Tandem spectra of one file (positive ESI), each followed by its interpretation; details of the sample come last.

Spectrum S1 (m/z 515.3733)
0-10% | 175.1478 [C13H19+]
10-50% | 69.0706 [C5H9+]	81.0705 [C6H9+]	91.0550 [C7H7+]	93.0704 [C7H9+]	95.0861 [C7H11+]	99.0810 [C6H11O+]	105.0703 [C8H9+]	107.0859 [C8H11+]	109.1016 [C8H13+]	119.0858 [C9H11+]	121.1015 [C9H13+]	131.0858 [C10H11+]	133.1013 [C10H13+]	135.1170 [C10H15+]	145.1013 [C11H13+]	147.1170 [C11H15+]	159.1171 [C12H15+]	161.1326 [C12H17+]	187.1481 [C14H19+]	189.1641 [C14H21+]	203.1799 [C15H23+]	219.1738 [C15H23O+]	409.3470 [C29H45O+]	437.3410 [C30H45O2+ (loss of C2H6O3)]
50-100% | 191.1796 [C14H23+]	201.1639 [C15H21+]	455.3526 [C30H47O3+ (loss of C2H4O2)]
Which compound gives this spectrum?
Ion formula C32H51O5+; adduct and structure open. Energy setting: 27.5.

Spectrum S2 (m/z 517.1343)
0-10% | 89.0392 [C7H5+]	107.0495	319.0814	499.1224
10-50% | 117.0339 [C8H5O+]	135.0442 [C8H7O2+]	145.0285 [C9H5O2+]
50-100% | 163.0390 [C9H7O3+]
What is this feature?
[M+H]+ of C25H24O12: Isochlorogenic acid A, O=C(C=Cc1ccc(O)c(O)c1)OC1CC(O)(C(=O)O)CC(OC(=O)C=Cc2ccc(O)c(O)c2)C1O, or an isomer much like it. Energy setting: 27.5.
Chance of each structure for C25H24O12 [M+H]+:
- Isochlorogenic acid A, O=C(C=Cc1ccc(O)c(O)c1)OC1CC(O)(C(=O)O)CC(OC(=O)C=Cc2ccc(O)c(O)c2)C1O: 0.42
- 3,4-di-O-caffeoylquinic acid, O=C(C=Cc1ccc(O)c(O)c1)OC1CC(O)(C(=O)O)CC(O)C1OC(=O)C=Cc1ccc(O)c(O)c1: 0.17
- Cynarin, O=C(C=Cc1ccc(O)c(O)c1)OC1CC(OC(=O)C=Cc2ccc(O)c(O)c2)(C(=O)O)CC(O)C1O: 0.13
- 1,4-Dicaffeoylquinic acid, O=C(C=Cc1ccc(O)c(O)c1)OC1C(O)CC(OC(=O)C=Cc2ccc(O)c(O)c2)(C(=O)O)CC1O: 0.06
- none of these: 0.22

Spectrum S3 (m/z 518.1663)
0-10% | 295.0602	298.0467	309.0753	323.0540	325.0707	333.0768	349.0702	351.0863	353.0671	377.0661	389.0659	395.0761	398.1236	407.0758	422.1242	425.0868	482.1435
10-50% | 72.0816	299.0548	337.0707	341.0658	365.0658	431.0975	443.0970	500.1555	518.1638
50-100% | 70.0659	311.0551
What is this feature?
Unassigned. Energy setting: 27.5.

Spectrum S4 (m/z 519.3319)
10-50% | 67.0551 [C5H7+]	81.0707 [C6H9+]	91.0549 [C7H7+]	93.0706 [C7H9+]	95.0861 [C7H11+]	121.1014 [C9H13+]	133.1013 [C10H13+]	143.0856 [C11H11+]	147.1167 [C11H15+]	159.1168 [C12H15+]	173.1327 [C13H17+]	175.1479 [C13H19+]	199.1482 [C15H19+]	249.1482 [C15H21O3+]	419.2969	455.3133	483.3095
50-100% | 105.0704 [C8H9+]	107.0862 [C8H11+]	119.0859 [C9H11+]	131.0857 [C10H11+]	145.1012 [C11H13+]	185.1328 [C14H17+]	187.1483 [C14H19+]	189.1641 [C14H21+]	201.1637 [C15H21+]	437.3051 [C29H41O3+ (loss of CH6O4)]	471.3110 [C29H43O5+ (loss of CH4O2)]
What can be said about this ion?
C30H47O7+; most likely C30H46O7 as [M+H]+. No structure assigned. Energy setting: 27.5.

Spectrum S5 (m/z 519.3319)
10-50% | 67.0551 [C5H7+]	81.0706 [C6H9+]	91.0548 [C7H7+]	93.0704 [C7H9+]	105.0703 [C8H9+]	107.0861 [C8H11+]	109.1017 [C8H13+]	121.1015 [C9H13+]	131.0858 [C10H11+]	133.1014 [C10H13+]	147.1171 [C11H15+]	159.1172 [C12H15+]	171.1169 [C13H15+]	173.1326 [C13H17+]	175.1483 [C13H19+]	247.1696 [C16H23O2+]	437.3056 [C29H41O3+ (loss of CH6O4)]	465.3009 [C30H41O4+ (loss of 3 H2O)]	483.3114 [C30H43O5+ (loss of 2 H2O)]
50-100% | 95.0861 [C7H11+]	119.0858 [C9H11+]	145.1013 [C11H13+]	187.1485 [C14H19+]	201.1640 [C15H21+]	203.1798 [C15H23+]	205.1226 [C13H17O2+]	219.1382 [C14H19O2+]	419.2944 [C29H39O2+]
Best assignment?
C30H47O7+; most likely C30H46O7 as [M+H]+. No structure assigned. Energy setting: 27.5.

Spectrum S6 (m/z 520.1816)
0-10% | 70.0659	89.0392 [C7H5+]	91.0547	119.0494 [C8H7O+]	133.0286	137.0597	147.0441 [C9H7O2+]	149.0598 [C9H9O2+]	151.0757	161.0598	175.0390 [C10H7O3+]	179.0703 [C10H11O3+]	201.0550 [C12H9O3+]	325.1070	355.1172	373.1277
10-50% | 117.0338 [C8H5O+]
50-100% | 145.0285 [C9H5O2+]	177.0547 [C10H9O3+]
Which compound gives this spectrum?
Ion formula C25H30NO11+; adduct and structure open. Energy setting: 27.5.

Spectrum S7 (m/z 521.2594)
0-10% | 81.0705 [C6H9+]	118.0372	121.0651 [C8H9O+]	135.0803 [C9H11O+]	151.1118 [C10H15O+]	330.0605
10-50% | 93.0706 [C7H9+]	95.0861 [C7H11+]	103.0547 [C8H7+]	107.0861 [C8H11+]	117.0338 [C8H5O+]	121.1015 [C9H13+]	137.0601 [C8H9O2+]	145.0287 [C9H5O2+]	146.0319	149.0963 [C10H13O+]	149.1328 [C11H17+]	163.0756 [C10H11O2+]	163.1482 [C12H19+]	173.1326 [C13H17+]	178.0582	191.1432 [C13H19O+]	227.1651 [C13H23O3+]	362.0881	431.1890
50-100% | 131.0494 [C9H7O+]	177.0548 [C10H9O3+]	209.1538 [C13H21O2+]
Which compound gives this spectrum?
C24H41O12+; most likely C24H40O12 as [M+H]+. No structure assigned. Energy setting: 27.5.
Chance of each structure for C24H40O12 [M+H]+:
- CC(C=CC1(O)C(C)CC(=O)CC1(C)C)OC1OC(COC2OCC(O)C(O)C2O)C(O)C(O)C1O: 0.07
- 7,8-Dihydrovomifoliol 9-[apiosyl-(1->6)-glucoside], CC1=CC(=O)CC(C)(C)C1(O)CCC(C)OC1OC(COC2OCC(O)(CO)C2O)C(O)C(O)C1O: 0.04
- none of these: 0.89

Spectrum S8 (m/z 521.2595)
0-10% | 70.0659	71.0499 [C4H7O+]	93.0707 [C7H9+]	99.0808 [C6H11O+]	105.0704 [C8H9+]	115.0756 [C6H11O2+]	123.1172 [C9H15+]	151.1120 [C10H15O+]	169.1224 [C10H17O2+]	178.0587	195.0885
10-50% | 69.0343 [C4H5O+]	85.0291 [C4H5O2+]	87.0448 [C4H7O2+]	97.0290 [C5H5O2+]	99.0446 [C5H7O2+]	107.0862 [C8H11+]	109.1016 [C8H13+]	115.0394 [C5H7O3+]	133.0498 [C5H9O4+]	153.0910 [C9H13O2+]	173.1327 [C13H17+]	177.0548 [C10H9O3+]	191.1431 [C13H19O+]	227.1642 [C13H23O3+]
50-100% | 95.0497 [C6H7O+]	133.1014 [C10H13+]	209.1537 [C13H21O2+]
What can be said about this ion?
Ion formula C24H41O12+; adduct and structure open. Energy setting: 27.5.

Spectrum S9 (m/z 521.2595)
0-10% | 69.0343 [C4H5O+]	69.0706 [C5H9+]	81.0706	83.0500	83.0860	85.0290	93.0706 [C7H9+]	95.0860 [C7H11+]	97.0286	97.1019	99.0805	109.1014 [C8H13+]	111.0806	121.1014 [C9H13+]	133.1020	135.0805	149.1327 [C11H17+]	153.0907 [C9H13O2+]	163.1483 [C12H19+]	165.1266	173.1324
10-50% | 107.0858 [C8H11+]	125.0963 [C8H13O+]	149.0963 [C10H13O+]	151.1119 [C10H15O+]	191.1432 [C13H19O+]	227.1643 [C13H23O3+]
50-100% | 209.1539 [C13H21O2+]
Which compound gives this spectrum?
Ion formula C24H41O12+; adduct and structure open. Class: Fatty Acyls. Energy setting: 27.5.

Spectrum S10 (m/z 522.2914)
10-50% | 67.0551 [C5H7+]	69.0707 [C5H9+]	79.0549 [C6H7+]	85.0292 [C4H5O2+]	91.0548 [C7H7+]	93.0704 [C7H9+]	95.0861 [C7H11+]	97.0290 [C5H5O2+]	105.0186 [C3H5O4+]	105.0702 [C8H9+]	109.1016 [C8H13+]	121.0285 [C7H5O2+]	121.1012 [C9H13+]	123.1168 [C9H15+]	127.0395 [C6H7O3+]	127.1120 [C8H15O+]	133.1012 [C10H13+]	147.1168 [C11H15+]	161.1328 [C12H17+]	163.0391 [C9H7O3+]	163.1481 [C12H19+]	303.0618
50-100% | 81.0705 [C6H9+]	107.0859 [C8H11+]	119.0858 [C9H11+]	135.1169 [C10H15+]	203.1796 [C15H23+]	221.1902 [C15H25O+]
Which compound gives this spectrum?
C24H44NO11+; most likely C24H40O11 as [M+NH4]+. No structure assigned. Energy setting: 27.5.

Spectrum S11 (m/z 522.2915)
10-50% | 67.0551 [C5H7+]	69.0344 [C4H5O+]	81.0706 [C6H9+]	87.0083 [C3H3O3+]	91.0548 [C7H7+]	93.0705 [C7H9+]	105.0703 [C8H9+]	107.0860 [C8H11+]	109.0287 [C6H5O2+]	109.1016 [C8H13+]	119.0859 [C9H11+]	121.0650 [C8H9O+]	121.1016 [C9H13+]	127.0393 [C6H7O3+]	133.1013 [C10H13+]	145.0499 [C6H9O4+]	147.1169 [C11H15+]	161.1327 [C12H17+]	231.0501 [C9H11O7+]	247.0983	249.0608 [C9H13O8+]	486.3290
50-100% | 85.0291 [C4H5O2+]	95.0861 [C7H11+]	97.0290 [C5H5O2+]	105.0187 [C3H5O4+]	203.1796 [C15H23+]	221.1900 [C15H25O+]
What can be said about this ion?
C24H44NO11+; most likely C24H40O11 as [M+NH4]+. No structure assigned. Class: Prenol lipids. Energy setting: 27.5.

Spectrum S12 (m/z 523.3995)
0-10% | 55.0551 [C4H7+]	111.0808 [C7H11O+]	129.0701 [C10H9+]	131.0853 [C10H11+]	157.1013 [C12H13+]	175.1118 [C12H15O+]
10-50% | 57.0344 [C3H5O+]	57.0708 [C4H9+]	67.0551 [C5H7+]	69.0707 [C5H9+]	71.0863 [C5H11+]	79.0549 [C6H7+]	81.0705 [C6H9+]	83.0862 [C6H11+]	85.1019 [C6H13+]	91.0549 [C7H7+]	95.0497 [C6H7O+]	95.0861 [C7H11+]	105.0704 [C8H9+]	109.1016 [C8H13+]	119.0859 [C9H11+]	193.1225 [C12H17O2+]	211.1328 [C12H19O3+]	523.4001 [precursor]
50-100% | 81.0342 [C5H5O+]	267.1592 [C15H23O4+]	313.2737 [C19H37O3+]	505.3890 [C31H53O5+ (loss of H2O)]
Which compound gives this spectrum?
C31H55O6+; most likely C31H54O6 as [M+H]+. No structure assigned. Energy setting: 27.5.

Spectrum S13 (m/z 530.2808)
0-10% | 55.0551 [C4H7+]	57.0344 [C3H5O+]	61.0293	71.0499	79.0549 [C6H7+]	81.0343	81.0706 [C6H9+]	83.0862 [C6H11+]	85.0290	91.0547	93.0706	95.0860	97.0290	97.1017 [C7H13+]	103.0394	107.0859	119.0860 [C9H11+]	125.0964 [C8H13O+]	137.0964	155.1067 [C9H15O2+]	333.1906 [C16H29O7+]
10-50% | 59.0500 [C3H7O+]	67.0551 [C5H7+]	109.1016 [C8H13+]	173.1173 [C9H17O3+]	257.1385 [C13H21O5+]
50-100% | 87.0447 [C4H7O2+]	229.1436 [C12H21O4+]
What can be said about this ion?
C22H44NO13+; most likely C22H40O13 as [M+NH4]+. No structure assigned. Energy setting: 27.5.

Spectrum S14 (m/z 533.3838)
10-50% | 67.0552 [C5H7+]	91.0548 [C7H7+]	93.0704 [C7H9+]	97.0654 [C6H9O+]	105.0704 [C8H9+]	107.0859 [C8H11+]	109.1016 [C8H13+]	119.0859 [C9H11+]	121.1016 [C9H13+]	123.0807 [C8H11O+]	131.0857 [C10H11+]	133.1014 [C10H13+]	135.1168 [C10H15+]	145.1012 [C11H13+]	147.1169 [C11H15+]	149.1326 [C11H17+]	159.1169 [C12H15+]	161.1325 [C12H17+]	173.1325 [C13H17+]	175.1491 [C13H19+]	187.1486 [C14H19+]	437.3425 [C30H45O2+ (loss of C2H8O4)]	455.3514 [C30H47O3+ (loss of C2H6O3)]	533.3849 [precursor]
50-100% | 81.0706 [C6H9+]	95.0861 [C7H11+]	141.0911 [C8H13O2+]	159.1018 [C8H15O3+]
Annotation?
Ion formula C32H53O6+; adduct and structure open. Energy setting: 27.5.

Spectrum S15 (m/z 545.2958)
10-50% | 57.0344 [C3H5O+]	61.0293 [C2H5O2+]	69.0344 [C4H5O+]	71.0499 [C4H7O+]	73.0292 [C3H5O2+]	81.0342 [C5H5O+]	85.0292 [C4H5O2+]	95.0861 [C7H11+]	97.0289 [C5H5O2+]	99.0809 [C6H11O+]	105.0704 [C8H9+]	107.0496 [C7H7O+]	107.0861 [C8H11+]	109.0651 [C7H9O+]	119.0860 [C9H11+]	135.0805 [C9H11O+]
50-100% | 67.0551 [C5H7+]	69.0707 [C5H9+]	79.0549 [C6H7+]	81.0706 [C6H9+]	91.0548 [C7H7+]	93.0705 [C7H9+]	97.0654 [C6H9O+]	115.0757 [C6H11O2+]	273.1850 [C18H25O2+]	291.1956 [C18H27O3+]	365.2323 [C21H33O5+]	383.2427 [C21H35O6+]
What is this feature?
Ion formula C27H45O11+; adduct and structure open. Energy setting: 27.5.

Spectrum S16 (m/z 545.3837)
10-50% | 55.0551 [C4H7+]	69.0706 [C5H9+]	79.0549 [C6H7+]	81.0342 [C5H5O+]	83.0862 [C6H11+]	91.0548 [C7H7+]	93.0704 [C7H9+]	95.0498 [C6H7O+]	95.0861 [C7H11+]	97.1016 [C7H13+]	105.0703 [C8H9+]	107.0860 [C8H11+]	109.1015 [C8H13+]	119.0858 [C9H11+]	121.1014 [C9H13+]	125.0963 [C8H13O+]	131.0856 [C10H11+]	133.1014 [C10H13+]	145.1012 [C11H13+]	147.1170 [C11H15+]	267.1591 [C15H23O4+]	301.2525 [C21H33O+]	335.2582 [C21H35O3+]	453.3364 [C30H45O3+ (loss of C3H8O3)]
50-100% | 67.0551 [C5H7+]	81.0706 [C6H9+]	527.3738 [C33H51O5+ (loss of H2O)]	545.3844 [precursor]
What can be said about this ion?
Ion formula C33H53O6+; adduct and structure open. Energy setting: 27.5.

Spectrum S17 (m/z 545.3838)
10-50% | 55.0551 [C4H7+]	69.0707 [C5H9+]	79.0549 [C6H7+]	81.0341 [C5H5O+]	83.0861 [C6H11+]	91.0548 [C7H7+]	93.0704 [C7H9+]	95.0497 [C6H7O+]	95.0861 [C7H11+]	97.1017 [C7H13+]	105.0704 [C8H9+]	107.0859 [C8H11+]	109.1016 [C8H13+]	117.0702 [C9H9+]	119.0858 [C9H11+]	121.1014 [C9H13+]	131.0856 [C10H11+]	133.1012 [C10H13+]	135.1168 [C10H15+]	145.1012 [C11H13+]	267.1590 [C15H23O4+]	301.2523 [C21H33O+]	335.2581 [C21H35O3+]	453.3357 [C30H45O3+ (loss of C3H8O3)]
50-100% | 67.0550 [C5H7+]	81.0705 [C6H9+]	527.3732 [C33H51O5+ (loss of H2O)]	545.3837 [precursor]
Which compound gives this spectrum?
Ion formula C33H53O6+; adduct and structure open. Energy setting: 27.5.

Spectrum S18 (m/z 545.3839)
10-50% | 55.0551 [C4H7+]	69.0707 [C5H9+]	79.0549 [C6H7+]	81.0342 [C5H5O+]	83.0861 [C6H11+]	91.0548 [C7H7+]	93.0704 [C7H9+]	95.0497 [C6H7O+]	95.0861 [C7H11+]	97.1017 [C7H13+]	105.0704 [C8H9+]	107.0861 [C8H11+]	109.1016 [C8H13+]	117.0700 [C9H9+]	119.0859 [C9H11+]	121.1015 [C9H13+]	125.0962 [C8H13O+]	131.0858 [C10H11+]	133.1014 [C10H13+]	145.1011 [C11H13+]	227.1283 [C12H19O4+]	267.1590 [C15H23O4+]	301.2519	335.2578 [C21H35O3+]
50-100% | 67.0550 [C5H7+]	81.0706 [C6H9+]	527.3735 [C33H51O5+ (loss of H2O)]	545.3841 [precursor]
Annotation?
Ion formula C33H53O6+; adduct and structure open. Energy setting: 27.5.

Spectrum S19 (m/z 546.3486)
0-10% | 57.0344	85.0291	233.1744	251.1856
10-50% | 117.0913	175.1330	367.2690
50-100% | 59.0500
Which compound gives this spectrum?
Unassigned. Energy setting: 27.5.

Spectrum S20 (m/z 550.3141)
0-10% | 71.0737	98.9846	532.3027 [C26H47NO8P+ (loss of H2O)]
10-50% | 60.0816 [C3H10N+]	86.0971 [C5H12N+]	125.0001 [C2H6O4P+]	550.3141 [precursor]
50-100% | 104.1074 [C5H14NO+]	184.0734 [C5H15NO4P+]
Identity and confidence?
Ion formula C26H49NO9P+; adduct and structure open. Energy setting: 27.5.

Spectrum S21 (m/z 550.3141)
0-10% | 60.0817 [C3H10N+]	71.0738	98.9847	104.1075 [C5H14NO+]	550.3145 [precursor]
10-50% | 86.0971 [C5H12N+]	125.0002 [C2H6O4P+]
50-100% | 184.0735 [C5H15NO4P+]
Annotation?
Ion formula C26H49NO9P+; adduct and structure open. Energy setting: 27.5.

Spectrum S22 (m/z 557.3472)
0-10% | 95.0862 [C7H11+]	109.1015 [C8H13+]	117.0702 [C9H9+]	157.1013 [C12H13+]	193.1222 [C12H17O2+]	219.1382 [C14H19O2+]	313.2165 [C21H29O2+]
10-50% | 55.0551 [C4H7+]	67.0551 [C5H7+]	69.0707 [C5H9+]	79.0549 [C6H7+]	81.0342 [C5H5O+]	81.0706 [C6H9+]	83.0861 [C6H11+]	91.0548 [C7H7+]	93.0705 [C7H9+]	95.0498 [C6H7O+]	97.1017 [C7H13+]	105.0703 [C8H9+]	107.0496 [C7H7O+]	107.0860 [C8H11+]	119.0858 [C9H11+]	125.0964 [C8H13O+]	131.0857 [C10H11+]	227.1271	291.1953 [C18H27O3+]	539.3369 [C33H47O6+ (loss of H2O)]
50-100% | 557.3475 [precursor]
What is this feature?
Ion formula C33H49O7+; adduct and structure open. Energy setting: 27.5.

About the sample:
Study organism: Coffea arabica
Instrument: Q Exactive
Dataset: Reference metabolome of Coffea arabica, several tissues, redundant spectra removed
